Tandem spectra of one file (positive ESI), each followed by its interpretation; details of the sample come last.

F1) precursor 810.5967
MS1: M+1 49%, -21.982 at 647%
strong (>30%): 86.0962 [C5H12N+] 146.9814 [C2H5NaO4P+] 627.5299 [C39H72NaO4+]
medium (5-30%): 81.0697 [C6H9+] 95.0852 [C7H11+] 605.5477 751.5261 [C41H77NaO8P+]
weak (<5%): 57.0700 [C4H9+] 67.0541 69.0697 71.0727 71.0854 [C5H11+] 83.0854 [C6H11+] 85.1011 97.1012 [C7H13+] 109.1011 111.1169 123.1169 184.0726 467.2517 810.5923 [C44H86NNaO8P+ precursor]
Result: Lipid PC 36:1 (C44H86NO8P, [M+Na]+); chains and positions are not fixed. Another ion of the same compound would help confirm this. (p = 0.90). tR 770 s.

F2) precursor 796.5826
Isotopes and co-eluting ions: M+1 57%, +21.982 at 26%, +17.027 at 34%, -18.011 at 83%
strong (>30%): 184.0731 [C5H15NO4P+]
medium (5-30%): 57.0699 [C4H9+] 67.0540 [C5H7+] 71.0854 [C5H11+] 81.0697 [C6H9+] 86.0963 [C5H12N+] 95.0852 [C7H11+] 109.1008 [C8H13+] 655.5641 [C43H75O4+]
weak (<5%): 69.0698 [C5H9+] 83.0852 [C6H11+] 85.1011 [C6H13+] 91.0542 [C7H7+] 93.0697 [C7H9+] 97.1012 105.0697 [C8H9+] 107.0853 119.0856 120.9660 124.9998 [C2H6O4P+] 133.1008 358.3096
Result: The ion is C45H83NO8P+. Likely class: Glycerophospholipids. (p = 1.00). tR 772 s.

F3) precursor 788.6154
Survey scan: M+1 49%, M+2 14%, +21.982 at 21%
strong (>30%): 184.0730 [C5H15NO4P+]
medium (5-30%): 86.0962 [C5H12N+]
weak (<5%): 124.9999
Result: Lipid PC 36:1 (C44H86NO8P, [M+H]+); chains and positions are not fixed. (p = 0.96). tR 772 s.

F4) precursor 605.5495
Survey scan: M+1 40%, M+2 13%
strong (>30%): 57.0700 [C4H9+] 67.0541 [C5H7+] 69.0698 [C5H9+] 71.0854 [C5H11+] 81.0697 [C6H9+] 83.0853 [C6H11+] 85.1010 [C6H13+] 95.0853 [C7H11+] 97.1011 [C7H13+] 109.1009 [C8H13+] 605.5489 [C39H73O4+ precursor]
medium (5-30%): 55.0543 [C4H7+] 79.0539 [C6H7+] 93.0698 [C7H9+] 107.0852 [C8H11+] 111.1166 [C8H15+] 121.1007 [C9H13+] 123.1162 [C9H15+] 135.1169 [C10H15+] 137.1322 [C10H17+] 265.2525 [C18H33O+] 267.2683 [C18H35O+]
Result: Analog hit: DG 34:1 | [M+H-H2O]+ | delta +28.0313 | +C2H4. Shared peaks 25, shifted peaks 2. Ion formula C39H73O4+. Suggests C2H4 more (chain two carbons longer, or two methyls). Possibly an in-source product of F1. tR 766 s.

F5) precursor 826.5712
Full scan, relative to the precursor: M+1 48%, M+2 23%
strong (>30%): 184.0730
medium (5-30%): 86.0962 [C5H12N+] 162.9552
weak (<5%): 124.9997 605.5474 767.4949
Result: The ion is C47H82NNaO7P+. Another ion of the same compound would help confirm this. (p = 0.91). tR 771 s.

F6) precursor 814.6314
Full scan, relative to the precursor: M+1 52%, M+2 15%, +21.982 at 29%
strong (>30%): 184.0731 [C5H15NO4P+]
medium (5-30%): 86.0962 [C5H12N+]
weak (<5%): 124.9996
Result: Likely formula C46H88NO8P ([M+H]+, ion C46H89NO8P+). (p = 0.97). tR 778 s.

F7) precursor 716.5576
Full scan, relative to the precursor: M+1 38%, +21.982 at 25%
strong (>30%): 325.2730 [C20H37O3+] 339.2884 [C21H39O3+]
medium (5-30%): 55.0543 [C4H7+] 57.0336 [C3H5O+] 57.0699 [C4H9+] 67.0543 [C5H7+] 69.0699 [C5H9+] 71.0854 [C5H11+] 81.0697 [C6H9+] 83.0855 [C6H11+] 93.0693 [C7H9+] 95.0854 [C7H11+] 97.0645 [C6H9O+] 97.1011 [C7H13+] 109.1007 [C8H13+] 111.1169 [C8H15+] 121.1011 [C9H13+] 135.1164 [C10H15+] 280.2988 [C19H38N+] 353.3041 [C22H41O3+] 378.2747 [C19H41NO4P+] 392.2888
Result: Likely formula C40H78NO7P ([M+H]+, ion C40H79NO7P+). Likely class: Glycerophospholipids. (p = 0.94). tR 771 s.

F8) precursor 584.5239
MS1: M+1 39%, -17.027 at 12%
strong (>30%): 57.0700 [C4H9+] 71.0854 [C5H11+] 81.0696 [C6H9+] 83.0854 [C6H11+] 285.2416 [C17H33O3+] 311.2574 [C19H35O3+] 313.2728 [C19H37O3+] 339.2883 [C21H39O3+] 549.4858 [C35H65O4+]
medium (5-30%): 55.0544 [C4H7+] 67.0540 [C5H7+] 69.0698 [C5H9+] 85.1009 [C6H13+] 93.0697 [C7H9+] 95.0852 [C7H11+] 97.1010 [C7H13+] 109.1009 [C8H13+] 111.1168 [C8H15+] 121.1011 [C9H13+] 123.1165 [C9H15+] 135.1168 [C10H15+] 137.1326 [C10H17+]
Result: [M+NH4]+ of DG 32:1, C35H66O5 (rule-based lipid annotation). tR 774 s.

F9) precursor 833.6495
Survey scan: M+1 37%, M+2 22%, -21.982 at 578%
strong (>30%): 86.0962 [C5H12N+] 146.9814 [C2H5NaO4P+] 650.5834 774.5745 [C44H82NNaO6P+]
medium (5-30%): 184.0728 610.5874 [C40H77NNaO+] 833.6415 [C47H91N2NaO6P+ precursor]
weak (<5%): 71.0727 83.0852 121.1501 268.7727 355.2296 485.2417
Result: Likely formula C47H91N2O6P ([M+Na]+, ion C47H91N2NaO6P+). (p = 0.96). tR 770 s.

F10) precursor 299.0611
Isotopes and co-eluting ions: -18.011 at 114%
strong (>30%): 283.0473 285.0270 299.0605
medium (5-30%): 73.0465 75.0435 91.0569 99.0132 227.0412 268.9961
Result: Not annotated. tR 774 s.

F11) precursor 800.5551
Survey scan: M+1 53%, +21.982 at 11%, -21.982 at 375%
strong (>30%): 184.0731
medium (5-30%): 67.0541 [C5H7+] 81.0696 [C6H9+] 86.0962 [C5H12N+] 95.0852 [C7H11+] 120.9659 146.9816 [C2H5NaO4P+] 164.0080 [C2H8NNaO4P+] 657.5697 659.5403 757.5065
weak (<5%): 57.0699 69.0696 [C5H9+] 71.0854 79.0541 93.0696 97.1011 [C7H13+] 109.1010 145.9974 167.9787 185.0768 790.5261
Result: The ion is C45H80NNaO7P+. Another ion of the same compound would help confirm this. (p = 0.97). tR 771 s.

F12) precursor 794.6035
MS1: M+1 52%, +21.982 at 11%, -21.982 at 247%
strong (>30%): 184.0731
medium (5-30%): 83.0856 [C6H11+] 86.0962 [C5H12N+] 95.0852 [C7H11+] 97.1010 [C7H13+] 120.9659 146.9815 [C2H5NaO4P+] 166.0151 606.5543 651.5331
weak (<5%): 57.0699 [C4H9+] 67.0541 69.0698 71.0854 [C5H11+] 81.0698 85.1009 104.1067 124.9998 589.5514 611.5359 653.5427 735.5181
Result: The ion is C44H86NNaO7P+. Likely class: Glycerophospholipids. Another ion of the same compound would help confirm this. (p = 0.95). tR 766 s.

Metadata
Organism or sample type: Homo sapiens
Acquired on: Thermo Q Exactive Orbitrap
Strain: A549
Time: 24 hours
Genotype: wild type
Treatment: 13C3 serine tracer
Method: reversed phase C18, positive mode
Material: lung cancer cells
Study: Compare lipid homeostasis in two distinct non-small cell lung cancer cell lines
